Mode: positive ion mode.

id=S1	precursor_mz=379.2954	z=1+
(81.070,155) C6H9+
(129.069,116) C10H9+
(151.075,238) C9H11O2+
(255.183,163)
(273.174,118)
(290.210,191) C18H28NO2+ (C4H11NO lost)
(344.261,895) C22H34NO2+ (H2O + NH3 lost)
(361.287,1000) C22H37N2O2+ (H2O lost)
(362.267,184) C22H36NO3+ (NH3 lost)
(379.295,690) precursor
Assignment: Likely formula C22H38N2O3 ([M+H]+, ion C22H39N2O3+). It comes off at 960 s.

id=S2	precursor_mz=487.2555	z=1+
(70.067,298)
(84.047,16)
(86.098,23)
(129.066,24)
(166.085,17)
(197.128,79) C10H17N2O2+
(217.132,25)
(263.139,1000) C14H19N2O3+
(322.176,37)
(487.258,127) precursor
Assignment: The ion is C25H35N4O6+. It comes off at 960 s.

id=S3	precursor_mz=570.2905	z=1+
(86.097,110) C5H12N+
(156.083,107)
(158.095,348)
(168.078,172)
(185.108,357) C12H13N2+
(229.153,174)
(314.148,201)
(342.149,1000) C20H22O5+•
(455.229,826) C24H31N4O5+ (C5H9NO2 lost)
(570.286,269)
Assignment: Likely formula C29H39N5O7 ([M+H]+, ion C29H40N5O7+). It comes off at 966 s.

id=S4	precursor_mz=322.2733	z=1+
(128.061,81)
(131.074,74)
(134.096,83) C9H12N+ (C11H24O2 lost)
(146.097,91) C10H12N+ (C10H24O2 lost)
(160.110,87)
(161.115,59)
(174.125,95)
(286.252,334) C20H32N+ (2 H2O lost)
(304.264,1000) C20H34NO+ (H2O lost)
(322.274,478) precursor
Assignment: Likely formula C20H35NO2 ([M+H]+, ion C20H36NO2+). It comes off at 969 s.

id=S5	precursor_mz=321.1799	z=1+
(79.055,73) C6H7+
(86.098,622) C5H12N+
(91.054,97) C7H7+
(120.081,1000) C8H10N+
(128.105,301)
(131.055,117)
(132.107,70)
(162.089,104)
(166.084,303)
(275.138,169) C15H19N2O3+ (C2H6O lost)
Assignment: Likely formula C17H24N2O4 ([M+H]+, ion C17H25N2O4+). It comes off at 982 s.
Ranked candidates for C17H24N2O4 [M+H]+: CC(=O)NC(Cc1ccccc1)C(=O)NC(CC(C)C)C(=O)O (0.45); CC(=O)NC(CC(C)C)C(=O)NC(Cc1ccccc1)C(=O)O (0.09); none of these (0.46)

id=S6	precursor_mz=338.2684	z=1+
(148.077,58)
(162.089,110)
(176.104,155)
(177.115,104) C11H15NO+•
(190.124,107)
(195.134,60)
(274.214,107)
(302.250,471) C20H32NO+ (2 H2O lost)
(320.258,1000) C20H34NO2+ (H2O lost)
(338.266,317) precursor
Assignment: Likely formula C20H35NO3 ([M+H]+, ion C20H36NO3+). It comes off at 990 s.

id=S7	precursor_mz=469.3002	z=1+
(69.072,132)
(84.044,146) C4H6NO+
(86.097,1000) C5H12N+
(129.064,263)
(197.127,524)
(225.119,167) C6H17N4O5+
(245.188,462) C12H25N2O3+
(310.203,225) C17H28NO4+ (C6H13N3O2 lost)
(310.217,112) C21H28NO+ (C2H13N3O5 lost)
(338.217,440)
Assignment: The ion is C23H41N4O6+. It comes off at 996 s.

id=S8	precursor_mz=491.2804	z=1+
(120.080,30) C8H10N+
(219.117,41) C17H15+
(246.121,102) C11H17N3NaO2+
(265.117,45)
(378.192,135)
(378.210,90)
(491.282,1000) precursor
Assignment: The ion is C23H40N4NaO6+. Another ion of the same compound would help confirm this. It comes off at 996 s.

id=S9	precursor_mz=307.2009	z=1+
(69.070,41) C5H9+
(77.039,123) C6H5+
(86.098,276) C5H12N+
(93.069,44)
(103.055,257) C8H7+
(120.080,1000) C8H10N+ (C9H17NO3 lost)
(140.981,65)
(160.131,263)
(233.171,69)
(307.201,119) precursor
Assignment: Likely formula C17H26N2O3 ([M+H]+, ion C17H27N2O3+). It comes off at 997 s.
Ranked candidates for C17H26N2O3 [M+H]+: CCOC(=O)C(CC(C)C)NC(=O)C(N)Cc1ccccc1 (in silico) (0.20); none of these (0.80)

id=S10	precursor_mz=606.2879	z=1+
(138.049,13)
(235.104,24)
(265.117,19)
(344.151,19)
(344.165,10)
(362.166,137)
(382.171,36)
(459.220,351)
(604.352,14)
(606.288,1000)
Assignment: Likely formula C30H41N5O7 ([M+Na]+, ion C30H41N5NaO7+). Likely class: Polypeptides. It comes off at 999 s.

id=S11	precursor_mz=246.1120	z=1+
(91.055,96) C7H7+ (C7H9NO3 lost)
(128.062,543) C10H8+•
(129.070,123) C10H9+ (C4H7NO3 lost)
(143.084,487)
(156.077,140)
(171.081,233) C12H11O+ (C2H5NO2 lost)
(172.085,172)
(172.111,101)
(200.108,1000) C13H14NO+ (CH2O2 lost)
(201.052,110)
Assignment: The ion is C14H16NO3+. It comes off at 1004 s.

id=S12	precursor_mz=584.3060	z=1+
(70.067,257)
(120.081,131) C8H10N+
(229.154,663)
(245.128,85) C14H17N2O2+
(263.138,436)
(322.178,81)
(360.192,1000) C19H26N3O4+
(376.224,409) C20H30N3O4+
(538.297,72)
(584.307,337) precursor
Assignment: Likely formula C30H41N5O7 ([M+H]+, ion C30H42N5O7+). It comes off at 1008 s.

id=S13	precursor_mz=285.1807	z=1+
(70.070,62)
(86.097,196) C5H12N+ (C9H13NO4 lost)
(88.039,56) C3H6NO2+ (C11H19NO2 lost)
(98.097,146) C6H12N+ (C8H13NO4 lost)
(99.054,90)
(127.123,330) C7H15N2+ (C7H10O4 lost)
(144.101,1000) C7H14NO2+ (C7H11NO2 lost)
(155.118,608) C8H15N2O+ (C6H10O3 lost)
(183.111,265)
(239.176,63) C13H23N2O2+ (CH2O2 lost)
Assignment: Likely formula C14H24N2O4 ([M+H]+, ion C14H25N2O4+). It comes off at 1013 s.

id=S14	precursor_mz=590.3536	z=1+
(70.063,130)
(120.079,114)
(187.132,36)
(187.144,213) C9H19N2O2+
(215.139,160) C10H19N2O3+
(217.133,46) C13H17N2O+
(229.153,1000)
(317.189,55) C23H25O+
(376.206,101) C16H30N3O7+
(376.231,393)
Assignment: Likely formula C30H47N5O7 ([M+H]+, ion C30H48N5O7+). It comes off at 1024 s.

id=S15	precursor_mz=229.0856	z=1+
(81.034,354) C5H5O+ (C9H8O2 lost)
(115.054,232) C9H7+ (C5H6O3 lost)
(128.061,342) C10H8+•
(152.063,377) C12H8+•
(153.069,670) C12H9+ (C2H4O3 lost)
(154.077,214) C12H10+•
(155.086,429) C12H11+ (C2H2O3 lost)
(165.069,427) C13H9+ (CH2O2 + H2O lost)
(183.079,1000) C13H11O+ (CH2O2 lost)
(211.074,193) C14H11O2+ (H2O lost)
Assignment: Likely formula C14H12O3 ([M+H]+, ion C14H13O3+). It comes off at 1029 s.

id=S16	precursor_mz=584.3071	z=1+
(70.067,507)
(217.132,1000)
(239.133,224) C16H17NO+•
(245.130,836) C14H17N2O2+
(322.168,337) C18H20N5O+
(360.192,921) C19H26N3O4+
(441.234,213) C20H33N4O7+ (C10H9N lost)
(441.255,274) C29H33N2O2+ (CH9N3O5 lost)
(469.251,346)
(584.307,281) precursor
Assignment: Likely formula C30H41N5O7 ([M+H]+, ion C30H42N5O7+). It comes off at 1029 s.

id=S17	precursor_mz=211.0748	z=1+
(81.035,507)
(115.055,273) C9H7+ (C5H4O2 lost)
(127.057,223)
(128.063,328) C10H8+•
(152.062,468) C12H8+•
(153.070,697) C12H9+ (C2H2O2 lost)
(154.077,323) C12H10+•
(155.086,378) C12H11+ (C2O2 lost)
(165.070,393) C13H9+ (CH2O2 lost)
(183.081,1000) C13H11O+ (CO lost)
Assignment: The ion is C14H11O2+. It comes off at 1030 s.

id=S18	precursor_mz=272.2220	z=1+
(95.085,92) C7H11+ (C8H19NO3 lost)
(133.103,96)
(159.119,95)
(161.133,106) C12H17+ (C3H13NO3 lost)
(175.148,334) C13H19+ (C2H11NO3 lost)
(177.164,109) C13H21+ (C2H9NO3 lost)
(193.159,1000) C13H21O+ (C2H9NO2 lost)
(201.161,131)
(219.174,205) C15H23O+ (2 H2O + NH3 lost)
(237.192,119)
Assignment: Likely formula C15H26O3 ([M+NH4]+, ion C15H30NO3+). It comes off at 1034 s.

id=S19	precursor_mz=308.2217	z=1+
(94.065,46) C6H8N+
(122.060,139) C7H8NO+ (C11H22O2 lost)
(123.068,41)
(136.075,203) C8H10NO+ (C10H20O2 lost)
(179.129,112)
(192.137,93)
(206.150,33)
(262.215,176)
(290.211,853) C18H28NO2+ (H2O lost)
(308.222,1000) precursor
Assignment: Likely formula C18H29NO3 ([M+H]+, ion C18H30NO3+). It comes off at 1050 s.

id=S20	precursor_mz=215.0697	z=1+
(65.040,172) C5H5+ (C8H6O3 lost)
(77.040,173)
(91.054,244) C7H7+ (C6H4O3 lost)
(115.055,1000) C9H7+ (C4H4O3 lost)
(116.063,153) C9H8+•
(121.028,228) C7H5O2+ (C6H6O lost)
(131.049,221) C9H7O+ (C4H4O2 lost)
(141.071,666) C11H9+ (C2H2O3 lost)
(144.057,666) C10H8O+•
(169.067,283)
Assignment: The ion is C13H11O3+. It comes off at 1055 s.

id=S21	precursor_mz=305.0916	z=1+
(177.069,43)
(203.075,81)
(204.079,286)
(216.071,69)
(229.073,349)
(230.082,593)
(231.092,520) C16H11N2+ (C2H2O3 lost)
(258.079,178) C17H10N2O+•
(259.086,1000) C17H11N2O+ (CH2O2 lost)
(287.080,130) C18H11N2O2+ (H2O lost)
Assignment: Likely formula C18H12N2O3 ([M+H]+, ion C18H13N2O3+). It comes off at 1057 s.

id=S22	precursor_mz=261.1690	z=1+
(55.057,696)
(73.065,210) C4H9O+ (C9H16O4 lost)
(79.058,165)
(83.087,240)
(97.101,607) C7H13+ (C6H12O5 lost)
(107.085,272) C8H11+ (C5H14O5 lost)
(125.097,571) C8H13O+ (C5H12O4 lost)
(143.109,148)
(171.101,1000) C9H15O3+ (C4H10O2 lost)
(243.157,386)
Assignment: Likely formula C13H24O5 ([M+H]+, ion C13H25O5+). It comes off at 1059 s.
Ranked candidates for C13H24O5 [M+H]+: 9-(4-hydroxybutoxy)-9-oxononanoic acid, O=C(O)CCCCCCCC(=O)OCCCCO (0.34); 9-(3-hydroxybutoxy)-9-oxononanoic acid, CC(O)CCOC(=O)CCCCCCCC(=O)O (0.08); none of these (0.58)

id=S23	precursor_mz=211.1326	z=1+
(67.056,484)
(77.040,398)
(79.056,799)
(81.071,1000) C6H9+ (C6H10O3 lost)
(91.055,852) C7H7+ (C5H12O3 lost)
(105.071,621) C8H9+ (C4H10O3 lost)
(119.087,445) C9H11+ (C3H8O3 lost)
(129.069,401) C10H9+ (C2H10O3 lost)
(147.115,668)
(157.100,384)
Assignment: The ion is C12H19O3+. It comes off at 1063 s.

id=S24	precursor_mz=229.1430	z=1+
(79.054,312) C6H7+ (C6H14O4 lost)
(81.071,509) C6H9+ (C6H12O4 lost)
(91.054,488) C7H7+ (C5H14O4 lost)
(105.070,359) C8H9+ (C4H12O4 lost)
(119.086,367) C9H11+ (C3H10O4 lost)
(147.117,1000) C11H15+ (CH6O4 lost)
(157.100,251)
(165.126,269)
(175.110,404)
(211.134,312) C12H19O3+ (H2O lost)
Assignment: The ion is C12H21O4+. It comes off at 1063 s.

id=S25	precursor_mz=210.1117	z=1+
(80.051,296)
(82.068,258)
(120.080,293) C8H10N+ (C3H6O3 lost)
(121.090,217) C8H11N+•
(130.065,520) C9H8N+ (C2H8O3 lost)
(131.072,727) C9H9N+•
(136.112,1000) C9H14N+ (C2H2O3 lost)
(146.096,845) C10H12N+ (CH2O2 + H2O lost)
(164.108,774) C10H14NO+ (CH2O2 lost)
(182.115,457)
Assignment: Likely formula C11H15NO3 ([M+H]+, ion C11H16NO3+). It comes off at 1065 s.

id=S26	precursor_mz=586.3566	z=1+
(70.069,109)
(120.078,67)
(211.142,159) C9H17N5O+•
(229.156,477) C11H21N2O3+
(245.123,185) C9H17N4O4+
(358.213,215) C20H28N3O3+
(376.233,102)
(473.250,53) C25H35N3O6+•
(550.302,76)
(586.357,1000) precursor
Assignment: Likely formula C31H47N5O6 ([M+H]+, ion C31H48N5O6+). It comes off at 1066 s.

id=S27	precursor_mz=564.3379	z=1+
(70.068,263)
(86.094,210)
(144.101,1000)
(181.093,220) C4H13N4O4+
(209.092,273) C10H13N2O3+
(257.192,131) C18H25O+
(280.159,348) C18H20N2O+•
(308.161,287) C15H22N3O4+
(393.253,897)
(421.236,877)
Assignment: Likely formula C28H45N5O7 ([M+H]+, ion C28H46N5O7+). Likely class: Polypeptides. It comes off at 1076 s.

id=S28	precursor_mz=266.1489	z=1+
(68.055,131)
(70.069,315)
(92.048,76)
(107.063,410)
(109.077,393) C6H9N2+ (C7H11NO3 lost)
(152.083,147) C9H12O2+•
(164.083,152)
(177.091,264) C11H13O2+ (C2H7N3O lost)
(220.143,1000) C12H18N3O+ (CH2O2 lost)
(266.150,226) precursor
Assignment: Likely formula C13H19N3O3 ([M+H]+, ion C13H20N3O3+). Likely class: Carboxylic acids and derivatives. It comes off at 1089 s.
Ranked candidates for C13H19N3O3 [M+H]+: Cc1cc(C(=O)NC(CC(C)C)C(=O)O)nc(C)n1 (0.39); none of these (0.61)

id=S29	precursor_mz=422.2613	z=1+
(166.151,36)
(196.093,272) C5H14N3O5+
(263.167,101)
(263.196,23)
(291.173,83)
(309.178,668) C14H26N2NaO4+ (C6H11NO lost)
(422.261,1000) precursor
Assignment: Likely formula C20H37N3O5 ([M+Na]+, ion C20H37N3NaO5+). It comes off at 1089 s.

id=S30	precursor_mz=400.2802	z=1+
(86.098,1000) C5H12N+
(128.106,397) C7H14NO+
(225.156,108)
(225.167,144)
(245.186,500) C12H25N2O3+ (C8H13NO2 lost)
(270.218,131) C14H28N3O2+ (C6H10O3 lost)
(275.170,106)
(347.265,179)
(365.299,122)
(382.283,125)
Assignment: Likely formula C20H37N3O5 ([M+H]+, ion C20H38N3O5+). It comes off at 1090 s.
Ranked candidates for C20H37N3O5 [M+H]+: CCCCC(NC(=O)C(CC(C)C)NC(=O)C(CC(C)C)NC(C)=O)C(=O)O (0.14); none of these (0.86)

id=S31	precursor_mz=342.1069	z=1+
(140.050,365) C10H6N+
(153.058,65)
(166.073,68)
(167.060,1000) C11H7N2+ (C6H9NO5 lost)
(182.073,53)
(195.051,138)
(195.065,55) C10H11O4+ (C7H5N3O lost)
(296.090,45)
(296.103,148) C16H14N3O3+ (CH2O2 lost)
(342.103,414)
Assignment: Likely formula C17H15N3O5 ([M+H]+, ion C17H16N3O5+). Likely class: Carboxylic acids and derivatives. It comes off at 1118 s.
Ranked candidates for C17H15N3O5 [M+H]+: O=C(O)CCC(NC(=O)c1nccc2c1[nH]c1ccccc12)C(=O)O (in silico) (0.10); O=C(O)CCC(NC(=O)c1cc2c(cn1)[nH]c1ccccc12)C(=O)O (in silico) (0.09); none of these (0.81)

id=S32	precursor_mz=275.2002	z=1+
(55.059,327)
(91.055,840) C7H7+ (C11H20O2 lost)
(105.071,962) C8H9+ (C10H18O2 lost)
(119.084,431)
(131.086,693) C10H11+ (C8H16O2 lost)
(133.099,767)
(145.100,490)
(147.117,368) C11H15+ (C7H12O2 lost)
(202.055,348)
(275.201,1000) precursor
Assignment: The ion is C18H27O2+. Another ion of the same compound would help confirm this. It comes off at 1145 s.

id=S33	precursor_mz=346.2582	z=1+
(67.056,431)
(79.055,283) C6H7+
(81.072,415)
(109.101,359) C8H13+
(133.102,306) C10H13+
(149.132,306) C11H17+ (C7H19NO5 lost)
(155.107,833) C9H15O2+ (C9H21NO3 lost)
(159.117,280) C12H15+ (C6H21NO5 lost)
(195.138,763)
(275.203,1000) C18H27O2+ (H9NO3 lost)
Assignment: The ion is C18H36NO5+. It comes off at 1161 s.

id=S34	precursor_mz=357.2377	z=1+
(55.054,244) C4H7+
(71.050,89) C4H7O+
(72.082,761)
(86.096,746) C5H12N+
(99.043,525) C5H7O2+
(115.039,170) C5H7O3+
(152.110,131)
(160.134,1000) C8H18NO2+ (C10H15NO3 lost)
(170.120,396)
(198.109,298)
Assignment: Likely formula C18H32N2O5 ([M+H]+, ion C18H33N2O5+). Likely class: Carboxylic acids and derivatives. It comes off at 1184 s.

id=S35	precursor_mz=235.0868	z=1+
(151.050,31)
(152.059,59)
(178.066,70) C13H8N+ (C2H3NO lost)
(179.065,35)
(180.079,35)
(203.059,28)
(205.077,635) C14H9N2+ (CH2O lost)
(206.083,920) C14H10N2+•
(207.093,231) C14H11N2+ (CO lost)
(235.086,1000) precursor
Assignment: Likely formula C15H10N2O ([M+H]+, ion C15H11N2O+). It comes off at 1187 s.
Ranked candidates for C15H10N2O [M+H]+: 1-(furan-3-yl)-9H-pyrido[3,4-b]indole, c1ccc2c(c1)[nH]c1c(-c3ccoc3)nccc12 (0.08); 2,10-dihydropyrrolo[2,3-a]carbazole-3-carbaldehyde, O=CC1=c2ccc3c([nH]c4ccccc43)c2=NC1 (0.04); 1-(furan-2-yl)-9H-pyrido[3,4-b]indole, c1coc(-c2nccc3c2[nH]c2ccccc23)c1 (0.04); none of these (0.84)

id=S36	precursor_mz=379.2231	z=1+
(69.070,24)
(72.084,35)
(86.097,432) C5H12N+
(121.068,48)
(160.969,30)
(234.149,1000) C14H20NO2+ (C6H11NO3 lost)
(234.171,27)
(262.141,99)
(371.207,34)
(379.218,214)
Assignment: Likely formula C20H30N2O5 ([M+H]+, ion C20H31N2O5+). It comes off at 1188 s.

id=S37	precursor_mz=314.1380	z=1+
(77.039,26)
(93.069,33) C7H9+
(103.055,192) C8H7+
(107.048,25)
(120.081,1000) C8H10N+ (C10H10O4 lost)
(121.061,64)
(146.057,41)
(166.085,137)
(268.132,90) C17H18NO2+ (CH2O2 lost)
(314.136,35) precursor
Assignment: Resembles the [M+H]+ spectrum of N-lactoyl-phenylalanine (CC(O)C(=O)NC(Cc1ccccc1)C(=O)O, m/z 238.1074); the precursor differs by +C6H4. Ion C18H20NO4+, neutral C18H19NO4. The scaffold is a hypothesis. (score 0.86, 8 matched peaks). It comes off at 1201 s.

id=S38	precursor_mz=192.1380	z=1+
(55.937,225)
(65.042,364)
(71.934,85)
(72.937,257)
(77.039,88) C6H5+ (C6H13NO lost)
(91.054,1000) C7H7+ (C5H11NO lost)
(94.033,97)
(108.988,105)
(119.050,466) C8H7O+ (C4H11N lost)
(163.041,256)
Assignment: The ion is C12H18NO+. It comes off at 1213 s.

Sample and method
Source given for the study: vinegar
Acquired on: Agilent 5977B,  TripleTOF5600
Material: commercial vinegar
Title: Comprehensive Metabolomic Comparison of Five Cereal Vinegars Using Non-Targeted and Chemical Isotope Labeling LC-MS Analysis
